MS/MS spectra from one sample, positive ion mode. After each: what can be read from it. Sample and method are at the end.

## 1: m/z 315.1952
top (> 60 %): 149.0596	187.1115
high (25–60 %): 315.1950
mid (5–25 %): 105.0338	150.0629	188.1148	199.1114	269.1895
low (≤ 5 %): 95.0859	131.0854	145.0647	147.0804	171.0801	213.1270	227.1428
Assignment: Ion formula C20H27O3+; adduct and structure open. Class: Prenol lipids. (p = 1.00). Observed at 5.2 min.
Peak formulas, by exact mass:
105.0338 C7H5O+
149.0596 C9H9O2+
187.1115 C13H15O+
199.1114 C14H15O+
213.1270 C15H17O+
227.1428 C16H19O+
269.1895 C19H25O+
315.1950 C20H27O3+ (precursor)

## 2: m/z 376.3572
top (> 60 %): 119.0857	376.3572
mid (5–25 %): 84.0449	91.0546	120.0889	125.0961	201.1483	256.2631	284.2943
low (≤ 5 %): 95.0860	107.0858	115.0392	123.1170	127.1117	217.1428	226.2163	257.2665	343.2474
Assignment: Ion formula C25H46NO+; adduct and structure open. (p = 0.98). Observed at 5.0 min.
Peak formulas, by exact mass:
84.0449 C4H6NO+
91.0546 C7H7+
107.0858 C8H11+
119.0857 C9H11+
123.1170 C9H15+
125.0961 C8H13O+
226.2163 C14H28NO+
256.2631 C16H34NO+
284.2943 C18H38NO+
376.3572 C25H46NO+ (precursor)

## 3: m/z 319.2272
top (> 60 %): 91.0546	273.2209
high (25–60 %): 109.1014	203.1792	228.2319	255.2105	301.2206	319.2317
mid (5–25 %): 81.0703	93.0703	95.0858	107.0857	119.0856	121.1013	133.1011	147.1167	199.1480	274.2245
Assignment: Ion formula C20H31O3+; adduct and structure open. (p = 1.00). Observed at 3.9 min.
Peak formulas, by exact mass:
81.0703 C6H9+
91.0546 C7H7+
93.0703 C7H9+
95.0858 C7H11+
107.0857 C8H11+
109.1014 C8H13+
119.0856 C9H11+
121.1013 C9H13+
147.1167 C11H15+
199.1480 C15H19+
203.1792 C15H23+
255.2105 C19H27+
273.2209 C19H29O+

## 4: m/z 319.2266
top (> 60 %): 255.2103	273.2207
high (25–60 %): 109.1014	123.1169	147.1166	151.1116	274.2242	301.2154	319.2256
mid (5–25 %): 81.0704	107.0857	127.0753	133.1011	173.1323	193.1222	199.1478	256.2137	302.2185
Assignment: Ion formula C20H31O3+; adduct and structure open. Class: Prenol lipids. (p = 1.00). Observed at 4.4 min.
Peak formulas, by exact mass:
81.0704 C6H9+
107.0857 C8H11+
109.1014 C8H13+
123.1169 C9H15+
127.0753 C7H11O2+
147.1166 C11H15+
151.1116 C10H15O+
173.1323 C13H17+
193.1222 C12H17O2+
199.1478 C15H19+
255.2103 C19H27+
273.2207 C19H29O+
301.2154 C20H29O2+
319.2256 C20H31O3+ (precursor)

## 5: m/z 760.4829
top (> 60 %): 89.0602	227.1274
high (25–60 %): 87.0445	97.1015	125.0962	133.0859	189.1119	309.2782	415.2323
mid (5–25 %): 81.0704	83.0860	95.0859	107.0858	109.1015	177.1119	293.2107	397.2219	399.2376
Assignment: Likely formula C39H66O13 ([M+NH4]+, ion C39H70NO13+). (p = 0.95). Observed at 5.2 min.
Peak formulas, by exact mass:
81.0704 C6H9+
83.0860 C6H11+
87.0445 C4H7O2+
89.0602 C4H9O2+
95.0859 C7H11+
97.1015 C7H13+
107.0858 C8H11+
109.1015 C8H13+
125.0962 C8H13O+
177.1119 C8H17O4+
189.1119 C9H17O4+
227.1274 C12H19O4+
293.2107 C18H29O3+
309.2782 C20H37O2+
397.2219 C21H33O7+
399.2376 C21H35O7+
415.2323 C21H35O8+

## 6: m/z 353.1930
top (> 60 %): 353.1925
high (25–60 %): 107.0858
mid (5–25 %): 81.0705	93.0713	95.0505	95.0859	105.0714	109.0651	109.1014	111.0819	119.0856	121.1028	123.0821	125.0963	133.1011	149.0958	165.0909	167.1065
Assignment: Likely formula C17H30O6 ([M+Na]+, ion C17H30NaO6+). Another ion of the same compound would help confirm this. (p = 0.91). Observed at 4.5 min.
Peak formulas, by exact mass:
81.0705 C6H9+
95.0859 C7H11+
107.0858 C8H11+
109.0651 C7H9O+
109.1014 C8H13+
119.0856 C9H11+
125.0963 C8H13O+
149.0958 C10H13O+
165.0909 C10H13O2+
167.1065 C10H15O2+
353.1925 C17H30NaO6+ (precursor)

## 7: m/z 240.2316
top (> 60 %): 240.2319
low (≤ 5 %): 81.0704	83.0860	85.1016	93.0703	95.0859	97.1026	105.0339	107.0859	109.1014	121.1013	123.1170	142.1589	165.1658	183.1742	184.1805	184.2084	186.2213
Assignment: Ion formula C15H30NO+; adduct and structure open. (p = 0.97). Observed at 4.5 min.
Peak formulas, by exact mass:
81.0704 C6H9+
83.0860 C6H11+
85.1016 C6H13+
93.0703 C7H9+
95.0859 C7H11+
107.0859 C8H11+
109.1014 C8H13+
121.1013 C9H13+
123.1170 C9H15+
142.1589 C9H20N+
183.1742 C12H23O+
186.2213 C12H28N+
240.2319 C15H30NO+ (precursor)

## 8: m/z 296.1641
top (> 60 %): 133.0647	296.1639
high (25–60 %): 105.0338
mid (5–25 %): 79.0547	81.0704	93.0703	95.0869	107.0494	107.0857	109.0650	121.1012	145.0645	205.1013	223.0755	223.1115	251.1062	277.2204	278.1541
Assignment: Ion formula C19H22NO2+; adduct and structure open. (p = 1.00). Observed at 4.1 min.
Peak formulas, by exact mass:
79.0547 C6H7+
81.0704 C6H9+
93.0703 C7H9+
105.0338 C7H5O+
107.0494 C7H7O+
107.0857 C8H11+
109.0650 C7H9O+
121.1012 C9H13+
133.0647 C9H9O+
145.0645 C10H9O+
205.1013 C16H13+
223.0755 C15H11O2+
223.1115 C16H15O+
251.1062 C17H15O2+
278.1541 C19H20NO+
296.1639 C19H22NO2+ (precursor)

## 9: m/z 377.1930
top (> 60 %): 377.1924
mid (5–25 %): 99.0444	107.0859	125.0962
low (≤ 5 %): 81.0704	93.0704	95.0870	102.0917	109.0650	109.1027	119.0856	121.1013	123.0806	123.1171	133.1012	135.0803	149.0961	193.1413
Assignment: Ion formula C19H30NaO6+; adduct and structure open. Another ion of the same compound would help confirm this. (p = 0.95). Observed at 4.0 min.
Peak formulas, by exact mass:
81.0704 C6H9+
93.0704 C7H9+
99.0444 C5H7O2+
107.0859 C8H11+
109.0650 C7H9O+
119.0856 C9H11+
121.1013 C9H13+
123.0806 C8H11O+
123.1171 C9H15+
125.0962 C8H13O+
135.0803 C9H11O+
149.0961 C10H13O+
377.1924 C19H30NaO6+ (precursor)

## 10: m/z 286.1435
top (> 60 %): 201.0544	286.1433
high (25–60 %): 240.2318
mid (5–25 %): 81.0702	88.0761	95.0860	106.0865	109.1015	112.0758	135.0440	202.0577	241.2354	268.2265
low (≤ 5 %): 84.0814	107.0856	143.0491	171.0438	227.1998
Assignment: Ion formula C17H20NO3+; adduct and structure open. Class: Benzodioxoles. (p = 1.00). Observed at 4.7 min.
Peak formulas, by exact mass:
81.0702 C6H9+
88.0761 C4H10NO+
95.0860 C7H11+
106.0865 C4H12NO2+
109.1015 C8H13+
112.0758 C6H10NO+
135.0440 C8H7O2+
143.0491 C10H7O+
171.0438 C11H7O2+
201.0544 C12H9O3+
286.1433 C17H20NO3+ (precursor)

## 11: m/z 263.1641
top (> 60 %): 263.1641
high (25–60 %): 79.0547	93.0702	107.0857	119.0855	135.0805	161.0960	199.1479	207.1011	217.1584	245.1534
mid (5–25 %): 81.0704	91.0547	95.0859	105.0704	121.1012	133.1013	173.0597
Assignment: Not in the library, but it fragments like 8-[3-oxo-2-[(E)-pent-2-enyl]cyclopenten-1-yl]octanoic acid (CCC=CCC1=C(CCCCCCCC(=O)O)CCC1=O) offset by -30.0470 = -C2H6. Formula C16H22O3, [M+H]+. Treat the relationship as a lead only. Observed at 3.9 min.
Peak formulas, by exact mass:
79.0547 C6H7+
81.0704 C6H9+
91.0547 C7H7+
93.0702 C7H9+
95.0859 C7H11+
105.0704 C8H9+
107.0857 C8H11+
119.0855 C9H11+
121.1012 C9H13+
135.0805 C9H11O+
161.0960 C11H13O+
217.1584 C15H21O+
245.1534 C16H21O2+
263.1641 C16H23O3+ (precursor)

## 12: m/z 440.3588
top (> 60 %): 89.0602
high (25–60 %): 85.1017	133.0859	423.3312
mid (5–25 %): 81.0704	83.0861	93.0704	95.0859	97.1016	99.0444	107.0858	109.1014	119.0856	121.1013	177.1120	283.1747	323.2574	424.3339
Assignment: Likely formula C22H46O7 ([M+NH4]+, ion C22H50NO7+). Class: Organooxygen compounds. (p = 0.97). Observed at 5.2 min.
Peak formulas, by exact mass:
81.0704 C6H9+
83.0861 C6H11+
85.1017 C6H13+
89.0602 C4H9O2+
93.0704 C7H9+
95.0859 C7H11+
97.1016 C7H13+
99.0444 C5H7O2+
107.0858 C8H11+
109.1014 C8H13+
119.0856 C9H11+
121.1013 C9H13+
177.1120 C8H17O4+
283.1747 C12H27O7+
323.2574 C20H35O3+
423.3312 C22H47O7+
Ranked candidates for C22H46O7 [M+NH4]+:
CCCCCCCCCCOCCOCCOCCOCCOCCOCCO, p=44%
CC(C)CCCCCCCOCCOCCOCCOCCOCCOCCO, p=5%
none of these, p=51%

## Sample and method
Listed for the study as a whole: Homo sapiens, environmental samples
Acquired on: Orbitrap (Q-Exactive)
Preparation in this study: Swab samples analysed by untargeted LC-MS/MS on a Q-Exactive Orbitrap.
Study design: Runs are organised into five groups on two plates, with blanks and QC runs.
Material: swab
